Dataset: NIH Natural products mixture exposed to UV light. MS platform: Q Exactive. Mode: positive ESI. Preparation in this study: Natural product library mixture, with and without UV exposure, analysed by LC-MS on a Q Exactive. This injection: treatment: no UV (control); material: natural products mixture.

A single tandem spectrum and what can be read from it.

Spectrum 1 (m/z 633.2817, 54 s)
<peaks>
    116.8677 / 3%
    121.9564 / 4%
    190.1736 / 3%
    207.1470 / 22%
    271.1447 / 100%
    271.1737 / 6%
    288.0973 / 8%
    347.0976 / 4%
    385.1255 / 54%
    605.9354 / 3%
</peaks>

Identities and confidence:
1 (633.2817): Unknown.
